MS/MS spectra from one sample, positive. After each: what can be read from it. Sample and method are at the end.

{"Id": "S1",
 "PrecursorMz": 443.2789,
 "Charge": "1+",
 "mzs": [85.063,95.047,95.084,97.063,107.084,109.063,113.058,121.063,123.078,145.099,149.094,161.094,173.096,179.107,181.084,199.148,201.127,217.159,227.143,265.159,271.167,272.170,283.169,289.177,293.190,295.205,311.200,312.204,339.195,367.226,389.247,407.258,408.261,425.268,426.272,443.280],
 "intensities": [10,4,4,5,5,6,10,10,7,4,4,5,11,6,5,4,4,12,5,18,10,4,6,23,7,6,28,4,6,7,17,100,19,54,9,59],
 "ann": ["","","","","","","","","","","","","C12H13O+","C11H15O2+","","C15H19+","C14H17O+","C15H21O+","C16H19O+","C19H21O+","","","C19H23O2+","","C21H25O+","C21H27O+","C21H27O2+","","C22H27O3+","C24H31O3+","C27H33O2+","C27H35O3+","","C27H37O4+","","precursor"]}
Result: Ion formula C27H39O5+; adduct and structure open. (p = 1.00). RT 5.5 min.

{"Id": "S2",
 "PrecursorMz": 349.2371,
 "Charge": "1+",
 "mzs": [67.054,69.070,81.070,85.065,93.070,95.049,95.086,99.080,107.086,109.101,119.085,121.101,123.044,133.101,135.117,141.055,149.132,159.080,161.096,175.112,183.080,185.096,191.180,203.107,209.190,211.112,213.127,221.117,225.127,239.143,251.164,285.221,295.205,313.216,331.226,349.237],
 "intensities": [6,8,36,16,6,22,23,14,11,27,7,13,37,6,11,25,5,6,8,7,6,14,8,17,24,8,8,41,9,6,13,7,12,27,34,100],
 "ann": ["C5H7+","C5H9+","C6H9+","C5H9O+","C7H9+","C6H7O+","C7H11+","C6H11O+","C8H11+","C8H13+","C9H11+","","C7H7O2+","C10H13+","C10H15+","C7H9O3+","C11H17+","C11H11O+","C11H13O+","C12H15O+","C13H11O+","C13H13O+","C14H23+","C13H15O2+","C14H25O+","","","C13H17O3+","","","C15H23O3+","C20H29O+","C21H27O+","C21H29O2+","C21H31O3+","precursor"]}
Result: Ion formula C21H33O4+; adduct and structure open. (p = 1.00). RT 5.5 min.

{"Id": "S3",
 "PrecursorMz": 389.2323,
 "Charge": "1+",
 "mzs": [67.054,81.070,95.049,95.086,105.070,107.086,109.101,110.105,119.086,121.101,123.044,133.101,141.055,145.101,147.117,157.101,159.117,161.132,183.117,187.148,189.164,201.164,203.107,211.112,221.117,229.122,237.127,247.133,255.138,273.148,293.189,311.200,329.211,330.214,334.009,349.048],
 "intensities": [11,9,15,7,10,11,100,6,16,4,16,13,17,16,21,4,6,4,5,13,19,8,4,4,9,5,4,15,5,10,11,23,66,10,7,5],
 "ann": ["C5H7+","C6H9+","C6H7O+","C7H11+","C8H9+","C8H11+","C8H13+","","C9H11+","","C7H7O2+","C10H13+","C7H9O3+","C11H13+","C11H15+","C12H13+","C12H15+","C12H17+","C14H15+","C14H19+","C14H21+","C15H21+","C13H15O2+","C15H15O+","C13H17O3+","C15H17O2+","","C15H19O3+","C17H19O2+","C17H21O3+","C21H25O+","C21H27O2+","C21H29O3+","","",""]}
Result: Ion formula C23H33O5+; adduct and structure open. (p = 1.00). RT 5.5 min.

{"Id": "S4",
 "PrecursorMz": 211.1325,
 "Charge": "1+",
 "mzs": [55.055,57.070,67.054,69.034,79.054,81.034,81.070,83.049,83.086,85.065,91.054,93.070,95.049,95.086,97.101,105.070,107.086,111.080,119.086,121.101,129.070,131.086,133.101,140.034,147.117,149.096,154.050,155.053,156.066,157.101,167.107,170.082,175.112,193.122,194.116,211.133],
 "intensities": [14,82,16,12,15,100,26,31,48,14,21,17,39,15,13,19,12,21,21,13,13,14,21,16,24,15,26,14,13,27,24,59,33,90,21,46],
 "ann": ["C4H7+","C4H9+","C5H7+","C4H5O+","C6H7+","C5H5O+","C6H9+","C5H7O+","C6H11+","C5H9O+","C7H7+","C7H9+","C6H7O+","C7H11+","C7H13+","C8H9+","C8H11+","C7H11O+","C9H11+","","C10H9+","C10H11+","C10H13+","","C11H15+","C10H13O+","","","","C12H13+","C10H15O2+","","C12H15O+","C12H17O2+","","precursor"]}
Result: Ion formula C12H19O3+; adduct and structure open. (p = 1.00). RT 5.5 min.

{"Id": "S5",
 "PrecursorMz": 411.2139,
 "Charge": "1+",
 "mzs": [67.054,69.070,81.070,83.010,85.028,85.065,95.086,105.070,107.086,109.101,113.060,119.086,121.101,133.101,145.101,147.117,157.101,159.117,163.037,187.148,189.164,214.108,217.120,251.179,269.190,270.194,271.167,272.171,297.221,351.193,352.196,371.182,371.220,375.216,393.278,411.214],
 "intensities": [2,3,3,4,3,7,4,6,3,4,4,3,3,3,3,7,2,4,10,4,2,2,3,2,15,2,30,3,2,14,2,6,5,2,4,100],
 "ann": ["C5H7+","C5H9+","C6H9+","C2H4NaO2+","C4H5O2+","C5H9O+","C7H11+","C8H9+","C8H11+","C8H13+","C6H9O2+","C9H11+","","C10H13+","C11H13+","C11H15+","C12H13+","C12H15+","C7H8NaO3+","C14H19+","C14H21+","","C12H18NaO2+","C19H23+","C19H25O+","","C16H24NaO2+","","C21H29O+","C21H28NaO3+","","C20H28NaO5+","","C22H31O5+","","precursor"]}
Result: Ion C23H32NaO5+, likely [M+Na]+ of C23H32O5; structure open. (p = 0.92). RT 5.5 min.

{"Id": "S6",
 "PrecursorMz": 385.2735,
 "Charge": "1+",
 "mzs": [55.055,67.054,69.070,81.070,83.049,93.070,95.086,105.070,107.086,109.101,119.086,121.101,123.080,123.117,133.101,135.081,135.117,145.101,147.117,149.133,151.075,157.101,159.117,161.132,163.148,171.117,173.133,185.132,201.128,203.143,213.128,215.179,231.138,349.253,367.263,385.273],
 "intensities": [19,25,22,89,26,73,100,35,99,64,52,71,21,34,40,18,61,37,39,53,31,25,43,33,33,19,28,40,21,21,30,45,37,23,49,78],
 "ann": ["C4H7+","C5H7+","C5H9+","C6H9+","C5H7O+","C7H9+","C7H11+","C8H9+","C8H11+","C8H13+","C9H11+","","C8H11O+","C9H15+","C10H13+","C9H11O+","C10H15+","C11H13+","C11H15+","C11H17+","C9H11O2+","C12H13+","C12H15+","C12H17+","C12H19+","C13H15+","C13H17+","C14H17+","C14H17O+","C14H19O+","C15H17O+","C16H23+","C15H19O2+","C25H33O+","C25H35O2+","precursor"]}
Result: Ion formula C25H37O3+; adduct and structure open. (p = 1.00). RT 5.6 min.

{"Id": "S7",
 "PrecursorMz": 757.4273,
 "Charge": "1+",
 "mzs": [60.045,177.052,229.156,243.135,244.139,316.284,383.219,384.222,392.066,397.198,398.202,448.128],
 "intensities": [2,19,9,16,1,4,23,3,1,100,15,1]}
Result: Unassigned. RT 5.6 min.

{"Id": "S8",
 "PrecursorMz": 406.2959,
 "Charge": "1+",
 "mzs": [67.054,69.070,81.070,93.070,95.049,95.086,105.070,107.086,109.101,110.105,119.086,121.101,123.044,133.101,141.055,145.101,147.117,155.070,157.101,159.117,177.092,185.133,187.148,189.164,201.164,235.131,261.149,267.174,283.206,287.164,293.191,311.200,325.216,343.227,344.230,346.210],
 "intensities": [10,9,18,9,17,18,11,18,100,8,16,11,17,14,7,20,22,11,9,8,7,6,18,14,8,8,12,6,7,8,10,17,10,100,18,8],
 "ann": ["C5H7+","C5H9+","C6H9+","C7H9+","C6H7O+","C7H11+","C8H9+","C8H11+","C8H13+","","C9H11+","","C7H7O2+","C10H13+","C7H9O3+","C11H13+","C11H15+","C8H11O3+","C12H13+","C12H15+","C11H13O2+","C14H17+","C14H19+","C14H21+","C15H21+","","C16H21O3+","","","","C21H25O+","C21H27O2+","C22H29O2+","C22H31O3+","",""]}
Result: Ion C24H40NO4+, likely [M+NH4]+ of C24H36O4; structure open. (p = 0.98). RT 5.6 min.

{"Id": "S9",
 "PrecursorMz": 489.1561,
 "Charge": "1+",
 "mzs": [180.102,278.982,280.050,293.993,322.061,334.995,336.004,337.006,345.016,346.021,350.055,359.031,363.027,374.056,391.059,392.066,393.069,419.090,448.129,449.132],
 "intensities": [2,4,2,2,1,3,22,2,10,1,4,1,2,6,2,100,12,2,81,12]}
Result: Not annotated. RT 5.6 min.

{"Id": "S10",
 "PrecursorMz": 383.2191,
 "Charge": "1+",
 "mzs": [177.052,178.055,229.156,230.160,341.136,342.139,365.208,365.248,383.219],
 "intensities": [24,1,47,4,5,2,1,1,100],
 "ann": ["C8H10NaO3+","","C14H22NaO+","","","","","","precursor"]}
Result: Ion C22H32NaO4+, likely [M+Na]+ of C22H32O4; structure open. (p = 0.99). RT 5.6 min.

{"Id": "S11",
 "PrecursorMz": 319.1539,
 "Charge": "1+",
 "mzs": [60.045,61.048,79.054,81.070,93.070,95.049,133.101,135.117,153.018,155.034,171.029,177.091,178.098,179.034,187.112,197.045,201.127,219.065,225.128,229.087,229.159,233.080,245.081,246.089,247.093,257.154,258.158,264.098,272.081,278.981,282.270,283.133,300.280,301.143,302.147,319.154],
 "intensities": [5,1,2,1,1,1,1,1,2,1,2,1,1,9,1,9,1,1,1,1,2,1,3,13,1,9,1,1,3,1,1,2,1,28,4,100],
 "ann": ["","","C6H7+","C6H9+","","C6H7O+","","","C7H5O4+","","C7H7O5+","C11H13O2+","","C9H7O4+","","C9H9O5+","C14H17O+","C12H11O4+","","C14H13O3+","C16H21O+","","C14H13O4+","C14H14O4+•","","C17H21O2+","","","","","","C18H19O3+","","C18H21O4+","","precursor"]}
Result: Ion C18H23O5+, likely [M+H]+ of C18H22O5; structure open. (p = 0.94). RT 5.6 min.

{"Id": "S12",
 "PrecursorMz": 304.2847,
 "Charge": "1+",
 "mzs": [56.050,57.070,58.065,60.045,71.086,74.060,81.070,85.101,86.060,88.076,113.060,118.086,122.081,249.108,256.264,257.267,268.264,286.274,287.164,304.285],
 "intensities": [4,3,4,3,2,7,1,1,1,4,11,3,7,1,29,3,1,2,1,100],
 "ann": ["C3H6N+","C4H9+","C3H8N+","C2H6NO+","C5H11+","C3H8NO+","","","C4H8NO+","C4H10NO+","C6H9O2+","C5H12NO2+","C4H12NO3+","","C16H34NO+","","","C17H36NO2+","","precursor"]}
Result: Ion formula C17H38NO3+; adduct and structure open. Likely class: Organonitrogen compounds. (p = 0.99). RT 5.6 min.

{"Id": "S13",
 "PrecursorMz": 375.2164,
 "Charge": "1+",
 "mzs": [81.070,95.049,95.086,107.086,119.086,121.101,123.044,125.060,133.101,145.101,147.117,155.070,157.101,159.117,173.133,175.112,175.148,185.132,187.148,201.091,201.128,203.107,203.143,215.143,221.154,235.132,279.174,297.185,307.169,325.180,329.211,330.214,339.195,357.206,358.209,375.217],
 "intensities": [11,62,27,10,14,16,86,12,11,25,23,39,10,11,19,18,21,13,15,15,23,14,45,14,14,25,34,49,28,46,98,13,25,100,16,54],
 "ann": ["C6H9+","C6H7O+","C7H11+","C8H11+","C9H11+","","C7H7O2+","C7H9O2+","C10H13+","C11H13+","C11H15+","C8H11O3+","C12H13+","C12H15+","C13H17+","C12H15O+","C13H19+","C14H17+","C14H19+","C13H13O2+","C14H17O+","C13H15O2+","C14H19O+","C15H19O+","C14H21O2+","C14H19O3+","C20H23O+","C20H25O2+","C21H23O2+","C21H25O3+","C21H29O3+","","C22H27O3+","C22H29O4+","","precursor"]}
Result: Ion formula C22H31O5+; adduct and structure open. (p = 1.00). RT 5.6 min.

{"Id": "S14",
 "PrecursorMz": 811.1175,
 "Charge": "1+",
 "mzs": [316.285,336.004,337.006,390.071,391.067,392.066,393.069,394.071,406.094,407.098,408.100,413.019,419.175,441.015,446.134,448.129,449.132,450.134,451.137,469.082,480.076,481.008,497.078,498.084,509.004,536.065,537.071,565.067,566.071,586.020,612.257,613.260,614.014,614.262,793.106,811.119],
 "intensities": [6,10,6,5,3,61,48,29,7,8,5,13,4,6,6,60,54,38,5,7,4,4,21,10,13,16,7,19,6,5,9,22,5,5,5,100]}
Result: No annotation. RT 5.6 min.

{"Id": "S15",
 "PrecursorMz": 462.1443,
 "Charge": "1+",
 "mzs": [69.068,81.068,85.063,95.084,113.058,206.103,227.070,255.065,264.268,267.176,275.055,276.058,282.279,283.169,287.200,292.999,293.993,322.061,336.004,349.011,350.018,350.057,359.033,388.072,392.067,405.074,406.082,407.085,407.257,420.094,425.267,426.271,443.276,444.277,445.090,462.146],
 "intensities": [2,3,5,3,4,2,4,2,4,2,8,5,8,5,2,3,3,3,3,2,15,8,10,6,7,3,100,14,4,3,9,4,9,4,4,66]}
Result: No annotation. RT 5.7 min.

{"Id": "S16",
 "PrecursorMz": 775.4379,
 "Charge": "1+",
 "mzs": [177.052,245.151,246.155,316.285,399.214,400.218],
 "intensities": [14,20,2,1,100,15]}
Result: Unassigned. RT 5.7 min.

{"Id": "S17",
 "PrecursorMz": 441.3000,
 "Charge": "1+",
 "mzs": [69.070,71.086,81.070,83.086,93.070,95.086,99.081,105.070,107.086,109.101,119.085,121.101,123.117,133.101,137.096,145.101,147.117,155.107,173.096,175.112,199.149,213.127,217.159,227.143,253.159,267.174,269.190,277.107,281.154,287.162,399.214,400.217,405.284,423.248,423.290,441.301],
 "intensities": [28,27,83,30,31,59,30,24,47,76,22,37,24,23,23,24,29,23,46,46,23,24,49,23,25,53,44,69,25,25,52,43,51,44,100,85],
 "ann": ["C5H9+","C5H11+","C6H9+","C6H11+","C7H9+","C7H11+","C6H11O+","C8H9+","C8H11+","C8H13+","C9H11+","","C9H15+","C10H13+","C9H13O+","C11H13+","C11H15+","C9H15O2+","C12H13O+","C12H15O+","C15H19+","C15H17O+","C15H21O+","C16H19O+","C18H21O+","C19H23O+","C19H25O+","","C19H21O2+","","","","","","C28H39O3+","precursor"]}
Result: Best ion formula, uncertain: C28H41O4+. (p = 0.81). RT 5.7 min.

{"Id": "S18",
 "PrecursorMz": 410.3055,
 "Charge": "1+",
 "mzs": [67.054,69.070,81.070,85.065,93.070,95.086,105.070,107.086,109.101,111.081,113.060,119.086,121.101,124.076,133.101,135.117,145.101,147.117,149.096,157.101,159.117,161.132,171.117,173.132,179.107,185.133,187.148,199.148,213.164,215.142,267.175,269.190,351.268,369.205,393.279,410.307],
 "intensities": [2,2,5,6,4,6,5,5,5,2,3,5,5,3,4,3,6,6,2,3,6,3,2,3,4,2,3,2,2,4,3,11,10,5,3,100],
 "ann": ["C5H7+","C5H9+","C6H9+","C5H9O+","C7H9+","C7H11+","C8H9+","C8H11+","C8H13+","C7H11O+","C6H9O2+","C9H11+","","C7H10NO+","C10H13+","C10H15+","C11H13+","C11H15+","C10H13O+","C12H13+","C12H15+","C12H17+","C13H15+","C13H17+","C11H15O2+","C14H17+","C14H19+","C15H19+","C16H21+","","C19H23O+","C19H25O+","C25H35O+","","C27H37O2+","precursor"]}
Result: Ion formula C27H40NO2+; adduct and structure open. (p = 0.93). RT 5.7 min.

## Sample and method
Species: Alternaria
Acquired on: Q Exactive
Study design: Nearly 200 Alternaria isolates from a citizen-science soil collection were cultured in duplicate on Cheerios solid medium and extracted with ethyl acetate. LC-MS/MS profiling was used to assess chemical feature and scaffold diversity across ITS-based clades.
Time: 3 weeks
Material: fungal culture extract
Extract: ethyl acetate
Method: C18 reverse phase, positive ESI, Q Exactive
Title: Chemical and Genetic Fungal Diversity
